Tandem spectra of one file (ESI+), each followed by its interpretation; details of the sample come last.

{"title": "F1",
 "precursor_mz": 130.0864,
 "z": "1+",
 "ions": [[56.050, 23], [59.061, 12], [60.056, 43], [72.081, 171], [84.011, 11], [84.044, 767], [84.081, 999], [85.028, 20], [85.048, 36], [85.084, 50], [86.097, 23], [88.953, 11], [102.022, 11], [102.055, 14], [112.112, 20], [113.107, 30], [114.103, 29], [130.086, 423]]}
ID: Likely formula C6H11NO2 ([M+H]+, ion C6H12NO2+). Class: Carboxylic acids and derivatives. (p = 0.97). Observed at 14 s.
Chance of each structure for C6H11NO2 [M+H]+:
- Pipecolic acid, O=C(O)C1CCCCN1 34%
- not listed 66%
Peak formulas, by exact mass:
- m/z 72.081 C4H10N+ (C2H2O2 lost)
- m/z 84.044 C4H6NO+ (C2H6O lost)
- m/z 84.081 C5H10N+ (CH2O2 lost)
- m/z 130.086 C6H12NO2+ precursor

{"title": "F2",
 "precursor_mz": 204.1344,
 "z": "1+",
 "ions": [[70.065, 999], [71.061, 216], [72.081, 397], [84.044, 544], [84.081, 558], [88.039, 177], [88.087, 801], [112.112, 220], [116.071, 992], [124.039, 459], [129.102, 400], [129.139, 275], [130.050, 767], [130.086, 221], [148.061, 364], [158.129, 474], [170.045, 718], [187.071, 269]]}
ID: Likely formula C8H17N3O3 ([M+H]+, ion C8H18N3O3+). (p = 0.81). Observed at 14 s.
Peak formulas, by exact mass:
- m/z 70.065 C4H8N+
- m/z 71.061 C3H7N2+
- m/z 72.081 C4H10N+
- m/z 84.044 C4H6NO+
- m/z 84.081 C5H10N+
- m/z 88.039 C3H6NO2+
- m/z 88.087 C3H10N3+
- m/z 112.112 C7H14N+ (CH4N2O3 lost)
- m/z 116.071 C5H10NO2+ (C3H8N2O lost)
- m/z 129.102 C6H13N2O+ (C2H5NO2 lost)
- m/z 129.139 C7H17N2+ (CHNO3 lost)
- m/z 130.050 C5H8NO3+ (C3H10N2 lost)
- m/z 130.086 C6H12NO2+ (C2H6N2O lost)
- m/z 158.129 C7H16N3O+ (CH2O2 lost)

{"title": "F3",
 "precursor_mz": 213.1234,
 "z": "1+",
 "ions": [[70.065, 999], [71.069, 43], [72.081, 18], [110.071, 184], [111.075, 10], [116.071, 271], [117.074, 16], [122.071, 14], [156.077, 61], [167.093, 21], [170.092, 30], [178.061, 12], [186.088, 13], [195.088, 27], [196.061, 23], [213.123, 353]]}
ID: Likely formula C10H16N2O3 ([M+H]+, ion C10H17N2O3+). Class: Carboxylic acids and derivatives. (p = 0.97). Observed at 16 s.
Chance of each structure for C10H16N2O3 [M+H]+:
- Pro-Pro, O=C(O)C1CCCN1C(=O)C1CCCN1 41%
- not listed 59%
Peak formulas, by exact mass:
- m/z 70.065 C4H8N+
- m/z 116.071 C5H10NO2+ (C5H7NO lost)
- m/z 213.123 C10H17N2O3+ precursor

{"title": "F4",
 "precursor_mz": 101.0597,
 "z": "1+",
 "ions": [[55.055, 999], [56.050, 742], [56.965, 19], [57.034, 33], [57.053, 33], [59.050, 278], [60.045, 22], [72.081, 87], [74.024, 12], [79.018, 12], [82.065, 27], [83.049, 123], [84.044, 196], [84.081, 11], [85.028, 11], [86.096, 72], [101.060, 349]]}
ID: Composition C5H9O2+; not identified further. Possibly formed in the source. (p = 1.00). Observed at 16 s.
Peak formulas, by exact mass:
- m/z 55.055 C4H7+ (CH2O2 lost)
- m/z 59.050 C3H7O+ (C2H2O lost)
- m/z 83.049 C5H7O+ (H2O lost)
- m/z 101.060 C5H9O2+ precursor

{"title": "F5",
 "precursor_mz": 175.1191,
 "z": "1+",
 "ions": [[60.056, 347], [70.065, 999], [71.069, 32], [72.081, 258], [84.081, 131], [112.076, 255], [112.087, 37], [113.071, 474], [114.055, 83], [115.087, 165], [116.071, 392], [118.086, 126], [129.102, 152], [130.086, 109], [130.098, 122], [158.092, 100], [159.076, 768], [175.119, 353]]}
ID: Composition C6H15N4O2+; not identified further. Possibly formed in the source. (p = 1.00). Observed at 17 s.
Peak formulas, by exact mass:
- m/z 70.065 C4H8N+
- m/z 72.081 C4H10N+
- m/z 84.081 C5H10N+ (CH5N3O2 lost)
- m/z 113.071 C5H9N2O+ (CH6N2O lost)
- m/z 114.055 C5H8NO2+ (CH7N3 lost)
- m/z 115.087 C5H11N2O+ (CH4N2O lost)
- m/z 116.071 C5H10NO2+ (CH5N3 lost)
- m/z 118.086 C5H12NO2+ (CH3N3 lost)
- m/z 130.098 C5H12N3O+ (CH3NO lost)
- m/z 158.092 C6H12N3O2+ (NH3 lost)
- m/z 175.119 C6H15N4O2+ precursor

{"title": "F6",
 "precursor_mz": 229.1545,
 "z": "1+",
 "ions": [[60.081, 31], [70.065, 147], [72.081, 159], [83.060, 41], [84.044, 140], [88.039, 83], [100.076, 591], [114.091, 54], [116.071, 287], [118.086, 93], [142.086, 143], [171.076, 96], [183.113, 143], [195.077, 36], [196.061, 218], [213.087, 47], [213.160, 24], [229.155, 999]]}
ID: Composition C11H21N2O3+; not identified further. (p = 0.97). Observed at 20 s.
Peak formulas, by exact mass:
- m/z 60.081 C3H10N+
- m/z 70.065 C4H8N+
- m/z 72.081 C4H10N+
- m/z 83.060 C4H7N2+
- m/z 84.044 C4H6NO+
- m/z 88.039 C3H6NO2+
- m/z 100.076 C5H10NO+
- m/z 114.091 C6H12NO+
- m/z 116.071 C5H10NO2+
- m/z 118.086 C5H12NO2+
- m/z 142.086 C7H12NO2+ (C4H9NO lost)
- m/z 171.076 C7H11N2O3+ (C4H10 lost)
- m/z 183.113 C9H15N2O2+ (C2H6O lost)
- m/z 229.155 C11H21N2O3+ precursor

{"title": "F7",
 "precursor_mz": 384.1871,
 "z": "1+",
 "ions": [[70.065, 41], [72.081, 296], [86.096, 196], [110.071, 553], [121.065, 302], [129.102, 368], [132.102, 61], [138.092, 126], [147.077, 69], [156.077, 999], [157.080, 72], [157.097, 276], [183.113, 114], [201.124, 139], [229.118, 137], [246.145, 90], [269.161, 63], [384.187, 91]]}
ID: Likely formula C16H25N5O6 ([M+H]+, ion C16H26N5O6+). Class: Polypeptides. (p = 0.94). Observed at 20 s.
Peak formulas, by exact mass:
- m/z 70.065 C4H8N+
- m/z 72.081 C4H10N+
- m/z 86.096 C5H12N+
- m/z 110.071 C5H8N3+
- m/z 121.065 C8H9O+
- m/z 129.102 C6H13N2O+
- m/z 132.102 C6H14NO2+
- m/z 138.092 C8H12NO+
- m/z 147.077 C5H11N2O3+
- m/z 156.077 C6H10N3O2+
- m/z 157.097 C7H13N2O2+
- m/z 183.113 C9H15N2O2+
- m/z 201.124 C9H17N2O3+
- m/z 229.118 C10H17N2O4+
- m/z 246.145 C10H20N3O4+
- m/z 269.161 C12H21N4O3+
- m/z 384.187 C16H26N5O6+ precursor

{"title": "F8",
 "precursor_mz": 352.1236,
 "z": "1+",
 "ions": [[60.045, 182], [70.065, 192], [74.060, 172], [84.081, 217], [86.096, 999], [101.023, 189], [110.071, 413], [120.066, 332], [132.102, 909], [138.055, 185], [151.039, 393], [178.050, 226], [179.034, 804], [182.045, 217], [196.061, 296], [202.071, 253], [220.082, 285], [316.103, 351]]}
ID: Composition C13H22NO10+; not identified further. (p = 0.99). Observed at 21 s.
Peak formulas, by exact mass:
- m/z 60.045 C2H6NO+
- m/z 70.065 C4H8N+
- m/z 74.060 C3H8NO+
- m/z 84.081 C5H10N+
- m/z 86.096 C5H12N+
- m/z 101.023 C4H5O3+
- m/z 120.066 C4H10NO3+
- m/z 132.102 C6H14NO2+
- m/z 138.055 C7H8NO2+
- m/z 151.039 C8H7O3+
- m/z 178.050 C9H8NO3+
- m/z 179.034 C9H7O4+
- m/z 182.045 C8H8NO4+
- m/z 202.071 C8H12NO5+
- m/z 220.082 C8H14NO6+
- m/z 316.103 C13H18NO8+ (2 H2O lost)

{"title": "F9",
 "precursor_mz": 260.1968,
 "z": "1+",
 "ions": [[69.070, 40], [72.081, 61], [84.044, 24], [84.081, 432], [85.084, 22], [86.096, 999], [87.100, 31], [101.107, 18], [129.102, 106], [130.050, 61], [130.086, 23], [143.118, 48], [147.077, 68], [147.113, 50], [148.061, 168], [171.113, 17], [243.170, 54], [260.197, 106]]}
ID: Likely formula C12H25N3O3 ([M+H]+, ion C12H26N3O3+). Class: Carboxylic acids and derivatives. (p = 0.99). Observed at 21 s.
Chance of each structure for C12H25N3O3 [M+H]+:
- isoleucyl-lysine, CCC(C)C(N)C(=O)NC(CCCCN)C(=O)O 17%
- leucyllysine, CC(C)CC(N)C(=O)NC(CCCCN)C(=O)O 10%
- H-Lys-Leu-OH, CC(C)CC(NC(=O)C(N)CCCCN)C(=O)O 4%
- Lysyl-Isoleucine, CCC(C)C(NC(=O)C(N)CCCCN)C(=O)O 4%
- not listed 65%
Peak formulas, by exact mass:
- m/z 72.081 C4H10N+
- m/z 84.081 C5H10N+
- m/z 86.096 C5H12N+
- m/z 129.102 C6H13N2O+
- m/z 130.050 C5H8NO3+
- m/z 143.118 C7H15N2O+
- m/z 147.077 C5H11N2O3+
- m/z 147.113 C6H15N2O2+
- m/z 243.170 C12H23N2O3+ (NH3 lost)
- m/z 260.197 C12H26N3O3+ precursor

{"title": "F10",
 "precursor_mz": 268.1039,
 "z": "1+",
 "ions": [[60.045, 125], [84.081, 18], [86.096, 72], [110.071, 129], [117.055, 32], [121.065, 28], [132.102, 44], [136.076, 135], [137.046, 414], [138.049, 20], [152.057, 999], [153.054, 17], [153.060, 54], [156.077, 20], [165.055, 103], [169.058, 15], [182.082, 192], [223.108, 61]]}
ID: Likely formula C10H13N5O4 ([M+H]+, ion C10H14N5O4+). (p = 0.99). Observed at 25 s.
Chance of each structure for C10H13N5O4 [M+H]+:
- 2'-Deoxyguanosine, N=c1nc(O)c2ncn(C3CC(O)C(CO)O3)c2[nH]1 21%
- Nc1nc2nn(C3CC(O)C(CO)O3)cc2c(=O)[nH]1 6%
- O=c1[nH]c(NC2CC(O)C(CO)O2)nc2nc[nH]c12 5%
- not listed 68%
Peak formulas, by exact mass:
- m/z 60.045 C2H6NO+
- m/z 110.071 C5H8N3+
- m/z 136.076 C8H10NO+
- m/z 137.046 C5H5N4O+
- m/z 152.057 C5H6N5O+

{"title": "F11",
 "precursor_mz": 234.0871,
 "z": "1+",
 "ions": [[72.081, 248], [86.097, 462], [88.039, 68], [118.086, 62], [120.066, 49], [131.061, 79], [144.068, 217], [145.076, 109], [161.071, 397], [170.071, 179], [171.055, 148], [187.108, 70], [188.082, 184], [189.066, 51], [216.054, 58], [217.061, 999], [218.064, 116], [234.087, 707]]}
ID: Best ion formula, uncertain: C11H12N3O3+. (p = 0.89). Observed at 25 s.
Chance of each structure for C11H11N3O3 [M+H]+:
- 1-nitroso-tryptophan, NC(Cc1cn(N=O)c2ccccc12)C(=O)O 26%
- 2-amino-3-hydroxy-3-quinoxalin-2-ylpropanoic acid, NC(C(=O)O)C(O)c1cnc2ccccc2n1 9%
- 2-amino-3-(6-imino-7-oxo-1H-indol-3-yl)propanoic acid, N=C1C=Cc2c(CC(N)C(=O)O)c[nH]c2C1=O 5%
- not listed 60%
Peak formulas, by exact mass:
- m/z 88.039 C3H6NO2+
- m/z 131.061 C8H7N2+
- m/z 144.068 C9H8N2+•
- m/z 145.076 C9H9N2+ (C2H3NO3 lost)
- m/z 161.071 C9H9N2O+ (C2H3NO2 lost)
- m/z 170.071 C10H8N3+ (CH2O2 + H2O lost)
- m/z 171.055 C10H7N2O+ (CH5NO2 lost)
- m/z 188.082 C10H10N3O+ (CH2O2 lost)
- m/z 189.066 C10H9N2O2+ (CH3NO lost)
- m/z 217.061 C11H9N2O3+ (NH3 lost)
- m/z 234.087 C11H12N3O3+ precursor

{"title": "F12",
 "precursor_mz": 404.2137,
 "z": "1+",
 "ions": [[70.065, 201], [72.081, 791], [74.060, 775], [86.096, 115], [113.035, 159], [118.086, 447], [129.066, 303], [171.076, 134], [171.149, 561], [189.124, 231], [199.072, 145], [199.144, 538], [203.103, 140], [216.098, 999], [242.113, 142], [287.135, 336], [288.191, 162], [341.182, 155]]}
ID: Likely formula C16H29N5O7 ([M+H]+, ion C16H30N5O7+). Class: Carboxylic acids and derivatives. (p = 0.95). Observed at 28 s.
Chance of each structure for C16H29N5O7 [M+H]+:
- CC(NC(=O)C(CC(N)=O)NC(=O)C(N)C(C)O)C(=O)NC(C(=O)O)C(C)C (in silico) 20%
- not listed 80%
Peak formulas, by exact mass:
- m/z 70.065 C4H8N+
- m/z 72.081 C4H10N+
- m/z 74.060 C3H8NO+
- m/z 86.096 C5H12N+
- m/z 113.035 C4H5N2O2+
- m/z 118.086 C5H12NO2+
- m/z 129.066 C5H9N2O2+
- m/z 171.076 C7H11N2O3+
- m/z 171.149 C9H19N2O+
- m/z 189.124 C8H17N2O3+
- m/z 199.072 C8H11N2O4+
- m/z 199.144 C10H19N2O2+
- m/z 203.103 C8H15N2O4+
- m/z 216.098 C8H14N3O4+
- m/z 242.113 C10H16N3O4+
- m/z 287.135 C11H19N4O5+
- m/z 288.191 C13H26N3O4+
- m/z 341.182 C15H25N4O5+ (CH5NO2 lost)

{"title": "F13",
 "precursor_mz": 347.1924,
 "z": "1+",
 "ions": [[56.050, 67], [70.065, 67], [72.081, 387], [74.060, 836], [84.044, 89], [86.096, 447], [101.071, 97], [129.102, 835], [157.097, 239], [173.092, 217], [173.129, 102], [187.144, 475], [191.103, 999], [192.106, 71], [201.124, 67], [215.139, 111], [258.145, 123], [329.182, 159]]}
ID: Likely formula C14H26N4O6 ([M+H]+, ion C14H27N4O6+). (p = 0.99). Observed at 29 s.
Chance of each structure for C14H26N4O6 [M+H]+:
- CC(NC(=O)C(NC(=O)CN)C(C)C)C(=O)NC(C(=O)O)C(C)O (in silico) 6%
- CC(NC(=O)C(NC(=O)C(NC(=O)CN)C(C)C)C(C)O)C(=O)O (in silico) 5%
- not listed 89%
Peak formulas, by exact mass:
- m/z 56.050 C3H6N+
- m/z 70.065 C4H8N+
- m/z 72.081 C4H10N+
- m/z 74.060 C3H8NO+
- m/z 84.044 C4H6NO+
- m/z 86.096 C5H12N+
- m/z 101.071 C4H9N2O+
- m/z 129.102 C6H13N2O+
- m/z 157.097 C7H13N2O2+
- m/z 173.092 C7H13N2O3+
- m/z 173.129 C8H17N2O2+
- m/z 187.144 C9H19N2O2+
- m/z 191.103 C7H15N2O4+
- m/z 201.124 C9H17N2O3+
- m/z 215.139 C10H19N2O3+
- m/z 258.145 C11H20N3O4+ (C3H7NO2 lost)
- m/z 329.182 C14H25N4O5+ (H2O lost)

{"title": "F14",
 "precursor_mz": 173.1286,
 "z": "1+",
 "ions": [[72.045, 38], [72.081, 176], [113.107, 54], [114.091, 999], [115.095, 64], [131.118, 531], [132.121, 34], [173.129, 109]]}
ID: Composition C8H17N2O2+; not identified further. Class: Carboxylic acids and derivatives. Possibly formed in the source. (p = 1.00). Observed at 29 s.
Peak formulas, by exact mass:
- m/z 72.081 C4H10N+
- m/z 113.107 C6H13N2+ (C2H4O2 lost)
- m/z 114.091 C6H12NO+ (C2H5NO lost)
- m/z 131.118 C6H15N2O+ (C2H2O lost)
- m/z 173.129 C8H17N2O2+ precursor

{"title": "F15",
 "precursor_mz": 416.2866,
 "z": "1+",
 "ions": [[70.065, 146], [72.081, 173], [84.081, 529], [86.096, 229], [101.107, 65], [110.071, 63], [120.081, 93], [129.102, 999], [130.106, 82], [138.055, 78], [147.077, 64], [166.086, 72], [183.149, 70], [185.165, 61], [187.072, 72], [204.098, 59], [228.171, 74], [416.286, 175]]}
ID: Likely formula C19H37N5O5 ([M+H]+, ion C19H38N5O5+). Class: Carboxylic acids and derivatives. (p = 0.94). Observed at 31 s.
Chance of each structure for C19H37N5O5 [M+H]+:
- CC(NC(=O)C(NC(=O)C(NC(=O)C(N)CCCCN)C(C)C)C(C)C)C(=O)O (in silico) 19%
- not listed 81%
Peak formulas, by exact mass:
- m/z 70.065 C4H8N+
- m/z 72.081 C4H10N+
- m/z 84.081 C5H10N+
- m/z 86.096 C5H12N+
- m/z 101.107 C5H13N2+
- m/z 110.071 C5H8N3+
- m/z 120.081 C8H10N+
- m/z 129.102 C6H13N2O+
- m/z 138.055 C7H8NO2+
- m/z 147.077 C5H11N2O3+
- m/z 166.086 C9H12NO2+
- m/z 183.149 C10H19N2O+
- m/z 185.165 C10H21N2O+
- m/z 187.072 C7H11N2O4+
- m/z 204.098 C7H14N3O4+
- m/z 228.171 C11H22N3O2+
- m/z 416.286 C19H38N5O5+ precursor

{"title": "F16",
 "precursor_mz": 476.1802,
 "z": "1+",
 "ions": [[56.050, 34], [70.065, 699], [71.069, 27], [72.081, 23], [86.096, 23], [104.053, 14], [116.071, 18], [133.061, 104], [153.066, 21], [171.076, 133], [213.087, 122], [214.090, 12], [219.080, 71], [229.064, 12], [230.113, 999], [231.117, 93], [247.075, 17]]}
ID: Composition C18H30N5O8S+; not identified further. Class: Carboxylic acids and derivatives. (p = 0.99). Observed at 34 s.
Peak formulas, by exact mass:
- m/z 70.065 C4H8N+
- m/z 133.061 C4H9N2O3+
- m/z 171.076 C7H11N2O3+
- m/z 213.087 C9H13N2O4+
- m/z 230.113 C9H16N3O4+

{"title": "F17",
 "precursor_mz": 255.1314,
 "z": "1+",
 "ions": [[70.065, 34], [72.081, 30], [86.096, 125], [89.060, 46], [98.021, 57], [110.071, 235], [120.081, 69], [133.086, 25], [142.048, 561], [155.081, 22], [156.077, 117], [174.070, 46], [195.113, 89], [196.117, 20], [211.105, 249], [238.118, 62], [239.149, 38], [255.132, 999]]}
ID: Likely formula C10H20N2O4 ([M+Na]+, ion C10H20N2NaO4+). (p = 0.93). Observed at 34 s.
Chance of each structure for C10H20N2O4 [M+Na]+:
- Thr-Ile, CCC(C)C(NC(=O)C(N)C(C)O)C(=O)O 19%
- Threonylleucine, CC(C)CC(NC(=O)C(N)C(C)O)C(=O)O 10%
- Ile-Thr, CCC(C)C(N)C(=O)NC(C(=O)O)C(C)O 4%
- not listed 67%
Peak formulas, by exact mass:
- m/z 70.065 C4H8N+
- m/z 72.081 C4H10N+
- m/z 86.096 C5H12N+
- m/z 89.060 C4H9O2+
- m/z 98.021 C2H5NNaO2+
- m/z 120.081 C8H10N+
- m/z 133.086 C6H13O3+
- m/z 142.048 C4H9NNaO3+
- m/z 195.113 C10H15N2O2+ (H5NaO2 lost)
- m/z 211.105 C8H16N2NaO3+ (C2H4O lost)
- m/z 255.132 C10H20N2NaO4+ precursor

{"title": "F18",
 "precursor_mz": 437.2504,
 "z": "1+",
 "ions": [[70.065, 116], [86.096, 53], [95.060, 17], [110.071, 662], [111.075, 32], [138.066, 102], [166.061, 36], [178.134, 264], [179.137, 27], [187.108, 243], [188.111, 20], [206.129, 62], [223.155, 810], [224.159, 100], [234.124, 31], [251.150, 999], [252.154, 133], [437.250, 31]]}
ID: Likely formula C20H32N6O5 ([M+H]+, ion C20H33N6O5+). Class: Polypeptides. (p = 0.98). Observed at 35 s.
Chance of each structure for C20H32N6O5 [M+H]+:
- CCC(C)C(NC(=O)C(N)Cc1cnc[nH]1)C(=O)N1CCCC1C(=O)NC(C)C(=O)O (in silico) 9%
- CC(C)CC(NC(=O)C(N)Cc1cnc[nH]1)C(=O)N1CCCC1C(=O)NC(C)C(=O)O (in silico) 4%
- not listed 87%
Peak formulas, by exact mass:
- m/z 70.065 C4H8N+
- m/z 86.096 C5H12N+
- m/z 110.071 C5H8N3+
- m/z 138.066 C6H8N3O+
- m/z 178.134 C10H16N3+
- m/z 187.108 C8H15N2O3+
- m/z 206.129 C11H16N3O+
- m/z 223.155 C11H19N4O+
- m/z 251.150 C12H19N4O2+
- m/z 437.250 C20H33N6O5+ precursor

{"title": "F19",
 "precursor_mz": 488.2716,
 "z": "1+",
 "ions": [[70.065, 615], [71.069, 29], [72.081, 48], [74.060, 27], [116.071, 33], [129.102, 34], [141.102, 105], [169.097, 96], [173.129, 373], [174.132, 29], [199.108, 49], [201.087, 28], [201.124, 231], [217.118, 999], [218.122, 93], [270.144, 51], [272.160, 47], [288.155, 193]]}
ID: Likely formula C21H37N5O8 ([M+H]+, ion C21H38N5O8+). (p = 0.99). Observed at 35 s.
Peak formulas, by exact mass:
- m/z 70.065 C4H8N+
- m/z 72.081 C4H10N+
- m/z 141.102 C7H13N2O+
- m/z 169.097 C8H13N2O2+
- m/z 173.129 C8H17N2O2+
- m/z 199.108 C9H15N2O3+
- m/z 201.124 C9H17N2O3+
- m/z 217.118 C9H17N2O4+
- m/z 270.144 C12H20N3O4+
- m/z 272.160 C12H22N3O4+
- m/z 288.155 C12H22N3O5+

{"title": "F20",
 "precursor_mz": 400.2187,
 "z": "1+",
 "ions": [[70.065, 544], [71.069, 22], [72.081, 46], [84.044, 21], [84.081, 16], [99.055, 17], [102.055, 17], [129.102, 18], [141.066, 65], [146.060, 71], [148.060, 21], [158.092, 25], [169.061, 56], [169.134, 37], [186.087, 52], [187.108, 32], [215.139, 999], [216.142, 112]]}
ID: Likely formula C17H29N5O6 ([M+H]+, ion C17H30N5O6+). Class: Polypeptides. (p = 0.98). Observed at 37 s.
Peak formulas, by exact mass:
- m/z 70.065 C4H8N+
- m/z 72.081 C4H10N+
- m/z 141.066 C6H9N2O2+
- m/z 146.060 C9H8NO+
- m/z 169.061 C7H9N2O3+
- m/z 186.087 C7H12N3O3+
- m/z 215.139 C10H19N2O3+

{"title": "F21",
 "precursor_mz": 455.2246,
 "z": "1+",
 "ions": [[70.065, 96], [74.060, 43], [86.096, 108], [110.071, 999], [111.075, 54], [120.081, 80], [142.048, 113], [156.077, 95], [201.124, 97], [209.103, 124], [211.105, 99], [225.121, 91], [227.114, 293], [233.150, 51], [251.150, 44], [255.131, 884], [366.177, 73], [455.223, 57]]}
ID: Likely formula C19H30N6O7 ([M+H]+, ion C19H31N6O7+). Class: Polypeptides. (p = 0.97). Observed at 38 s.
Chance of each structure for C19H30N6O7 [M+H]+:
- CC(C)CC(NC(=O)C(N)CC(=O)O)C(=O)NC(Cc1cnc[nH]1)C(=O)NC(C)C(=O)O (in silico) 9%
- CCC(C)C(NC(=O)C(N)CC(=O)O)C(=O)NC(Cc1cnc[nH]1)C(=O)NC(C)C(=O)O (in silico) 6%
- not listed 85%
Peak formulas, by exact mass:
- m/z 70.065 C4H8N+
- m/z 74.060 C3H8NO+
- m/z 86.096 C5H12N+
- m/z 110.071 C5H8N3+
- m/z 120.081 C8H10N+
- m/z 142.048 C4H6N4O2+•
- m/z 156.077 C6H10N3O2+
- m/z 201.124 C9H17N2O3+
- m/z 209.103 C9H13N4O2+
- m/z 227.114 C9H15N4O3+
- m/z 233.150 C10H21N2O4+
- m/z 366.177 C16H24N5O5+ (C3H7NO2 lost)
- m/z 455.223 C19H31N6O7+ precursor

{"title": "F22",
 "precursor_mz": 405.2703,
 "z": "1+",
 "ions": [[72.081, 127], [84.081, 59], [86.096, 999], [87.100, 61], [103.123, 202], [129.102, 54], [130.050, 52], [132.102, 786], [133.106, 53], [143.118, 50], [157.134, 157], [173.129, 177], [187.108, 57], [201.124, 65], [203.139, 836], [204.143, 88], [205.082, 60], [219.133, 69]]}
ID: Composition C18H37N4O6+; not identified further. (p = 0.93). Observed at 39 s.
Peak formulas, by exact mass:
- m/z 72.081 C4H10N+
- m/z 84.081 C5H10N+
- m/z 86.096 C5H12N+
- m/z 103.123 C5H15N2+
- m/z 129.102 C6H13N2O+
- m/z 130.050 C5H8NO3+
- m/z 132.102 C6H14NO2+
- m/z 143.118 C7H15N2O+
- m/z 157.134 C8H17N2O+
- m/z 173.129 C8H17N2O2+
- m/z 187.108 C8H15N2O3+
- m/z 201.124 C9H17N2O3+
- m/z 203.139 C9H19N2O3+
- m/z 205.082 C7H13N2O5+
- m/z 219.133 C9H19N2O4+

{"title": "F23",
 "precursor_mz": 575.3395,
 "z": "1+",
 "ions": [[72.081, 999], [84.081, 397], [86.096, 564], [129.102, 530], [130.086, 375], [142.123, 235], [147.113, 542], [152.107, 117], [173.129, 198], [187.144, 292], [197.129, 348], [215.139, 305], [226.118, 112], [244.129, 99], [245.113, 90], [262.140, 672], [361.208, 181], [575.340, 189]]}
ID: Likely formula C25H46N6O9 ([M+H]+, ion C25H47N6O9+). (p = 1.00). Observed at 39 s.
Peak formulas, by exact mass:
- m/z 72.081 C4H10N+
- m/z 84.081 C5H10N+
- m/z 86.096 C5H12N+
- m/z 129.102 C6H13N2O+
- m/z 130.086 C6H12NO2+
- m/z 142.123 C8H16NO+
- m/z 147.113 C6H15N2O2+
- m/z 152.107 C9H14NO+
- m/z 173.129 C8H17N2O2+
- m/z 187.144 C9H19N2O2+
- m/z 197.129 C10H17N2O2+
- m/z 215.139 C10H19N2O3+
- m/z 226.118 C10H16N3O3+
- m/z 244.129 C10H18N3O4+
- m/z 245.113 C10H17N2O5+
- m/z 262.140 C10H20N3O5+
- m/z 361.208 C15H29N4O6+
- m/z 575.340 C25H47N6O9+ precursor

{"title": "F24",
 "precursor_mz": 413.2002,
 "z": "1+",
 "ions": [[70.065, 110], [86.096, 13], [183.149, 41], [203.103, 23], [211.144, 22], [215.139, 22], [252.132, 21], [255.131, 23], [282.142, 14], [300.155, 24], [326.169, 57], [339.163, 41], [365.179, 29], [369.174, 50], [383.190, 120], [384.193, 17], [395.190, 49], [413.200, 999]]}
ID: Likely formula C16H30N4O7 ([M+Na]+, ion C16H30N4NaO7+). (p = 0.95). Observed at 43 s.
Peak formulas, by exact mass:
- m/z 70.065 C4H8N+
- m/z 86.096 C5H12N+
- m/z 183.149 C10H19N2O+
- m/z 203.103 C8H15N2O4+
- m/z 211.144 C11H19N2O2+
- m/z 215.139 C10H19N2O3+
- m/z 252.132 C10H19N3NaO3+
- m/z 255.131 C10H20N2NaO4+
- m/z 282.142 C11H21N3NaO4+
- m/z 300.155 C13H22N3O5+
- m/z 326.169 C13H25N3NaO5+ (C3H5NO2 lost)
- m/z 339.163 C13H24N4NaO5+ (C3H6O2 lost)
- m/z 365.179 C15H26N4NaO5+ (CH4O2 lost)
- m/z 369.174 C14H26N4NaO6+ (C2H4O lost)
- m/z 383.190 C15H28N4NaO6+ (CH2O lost)
- m/z 395.190 C16H28N4NaO6+ (H2O lost)
- m/z 413.200 C16H30N4NaO7+ precursor

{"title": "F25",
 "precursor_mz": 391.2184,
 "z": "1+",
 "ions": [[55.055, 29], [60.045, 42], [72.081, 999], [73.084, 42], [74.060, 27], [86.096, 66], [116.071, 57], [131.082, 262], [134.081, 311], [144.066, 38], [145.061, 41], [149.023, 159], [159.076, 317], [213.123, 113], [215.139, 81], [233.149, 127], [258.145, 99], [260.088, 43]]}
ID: Likely formula C16H30N4O7 ([M+H]+, ion C16H31N4O7+). (p = 0.98). Observed at 43 s.
Peak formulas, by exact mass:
- m/z 60.045 C2H6NO+
- m/z 72.081 C4H10N+
- m/z 86.096 C5H12N+
- m/z 116.071 C5H10NO2+
- m/z 131.082 C5H11N2O2+
- m/z 134.081 C5H12NO3+
- m/z 145.061 C5H9N2O3+
- m/z 149.023 C8H5O3+
- m/z 159.076 C6H11N2O3+
- m/z 213.123 C10H17N2O3+
- m/z 215.139 C10H19N2O3+
- m/z 233.149 C10H21N2O4+
- m/z 258.145 C11H20N3O4+
- m/z 260.088 C9H14N3O6+

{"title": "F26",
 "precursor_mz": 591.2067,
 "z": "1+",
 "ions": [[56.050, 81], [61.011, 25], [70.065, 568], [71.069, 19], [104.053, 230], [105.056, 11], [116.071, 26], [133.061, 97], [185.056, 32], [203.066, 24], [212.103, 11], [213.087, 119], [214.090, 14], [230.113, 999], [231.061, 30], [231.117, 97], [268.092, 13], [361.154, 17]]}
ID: Composition C22H35N6O11S+; not identified further. Class: Polypeptides. (p = 0.99). Observed at 44 s.
Peak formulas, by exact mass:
- m/z 56.050 C3H6N+
- m/z 70.065 C4H8N+
- m/z 104.053 C4H10NS+
- m/z 133.061 C4H9N2O3+
- m/z 213.087 C9H13N2O4+
- m/z 230.113 C9H16N3O4+

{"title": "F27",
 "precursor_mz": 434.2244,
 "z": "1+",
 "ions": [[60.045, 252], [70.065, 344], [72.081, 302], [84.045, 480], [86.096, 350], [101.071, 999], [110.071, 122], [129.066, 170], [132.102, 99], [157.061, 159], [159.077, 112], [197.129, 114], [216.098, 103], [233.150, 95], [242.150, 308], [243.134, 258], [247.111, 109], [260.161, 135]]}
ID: Likely formula C17H31N5O8 ([M+H]+, ion C17H32N5O8+). Class: Polypeptides. (p = 0.97). Observed at 45 s.
Peak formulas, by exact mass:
- m/z 60.045 C2H6NO+
- m/z 70.065 C4H8N+
- m/z 72.081 C4H10N+
- m/z 84.045 C4H6NO+
- m/z 86.096 C5H12N+
- m/z 101.071 C4H9N2O+
- m/z 110.071 C5H8N3+
- m/z 129.066 C5H9N2O2+
- m/z 132.102 C6H14NO2+
- m/z 157.061 C6H9N2O3+
- m/z 159.077 C6H11N2O3+
- m/z 197.129 C10H17N2O2+
- m/z 216.098 C8H14N3O4+
- m/z 233.150 C10H21N2O4+
- m/z 242.150 C11H20N3O3+
- m/z 243.134 C11H19N2O4+
- m/z 260.161 C11H22N3O4+

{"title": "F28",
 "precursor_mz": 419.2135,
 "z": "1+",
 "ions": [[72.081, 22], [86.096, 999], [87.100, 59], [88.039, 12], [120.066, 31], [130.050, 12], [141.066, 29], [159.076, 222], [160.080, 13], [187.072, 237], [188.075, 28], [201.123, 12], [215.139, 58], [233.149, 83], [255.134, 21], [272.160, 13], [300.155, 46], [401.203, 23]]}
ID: Likely formula C17H30N4O8 ([M+H]+, ion C17H31N4O8+). (p = 1.00). Observed at 46 s.
Peak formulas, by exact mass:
- m/z 86.096 C5H12N+
- m/z 159.076 C6H11N2O3+
- m/z 187.072 C7H11N2O4+
- m/z 215.139 C10H19N2O3+
- m/z 233.149 C10H21N2O4+
- m/z 300.155 C13H22N3O5+

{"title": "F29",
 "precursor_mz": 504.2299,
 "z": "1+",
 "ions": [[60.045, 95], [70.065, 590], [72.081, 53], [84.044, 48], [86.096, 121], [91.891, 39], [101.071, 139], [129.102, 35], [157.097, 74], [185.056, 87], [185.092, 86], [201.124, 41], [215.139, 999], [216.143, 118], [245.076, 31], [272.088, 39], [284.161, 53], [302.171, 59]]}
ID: Likely formula C20H33N5O10 ([M+H]+, ion C20H34N5O10+). Class: Polypeptides. (p = 0.96). Observed at 47 s.
Chance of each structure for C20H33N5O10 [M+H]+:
- CC(C)C(NC(=O)C1CCCN1C(=O)C(CO)NC(=O)C(CC(=O)O)NC(=O)C(N)CO)C(=O)O (in silico) 19%
- not listed 81%
Peak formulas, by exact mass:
- m/z 60.045 C2H6NO+
- m/z 70.065 C4H8N+
- m/z 72.081 C4H10N+
- m/z 84.044 C4H6NO+
- m/z 86.096 C5H12N+
- m/z 101.071 C4H9N2O+
- m/z 157.097 C7H13N2O2+
- m/z 185.056 C7H9N2O4+
- m/z 185.092 C8H13N2O3+
- m/z 201.124 C9H17N2O3+
- m/z 215.139 C10H19N2O3+
- m/z 284.161 C13H22N3O4+
- m/z 302.171 C13H24N3O5+

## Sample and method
Organism: Homo sapiens
Mass spectrometer: Q Exactive
Study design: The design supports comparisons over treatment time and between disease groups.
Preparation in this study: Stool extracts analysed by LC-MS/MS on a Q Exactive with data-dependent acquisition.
Time: week 0
Clinical group: inflammatory bowel disease
Material: feces
Dataset: Untargeted Metabolomics Samples UCSD
Tags: untargeted metabolomics, LCMS
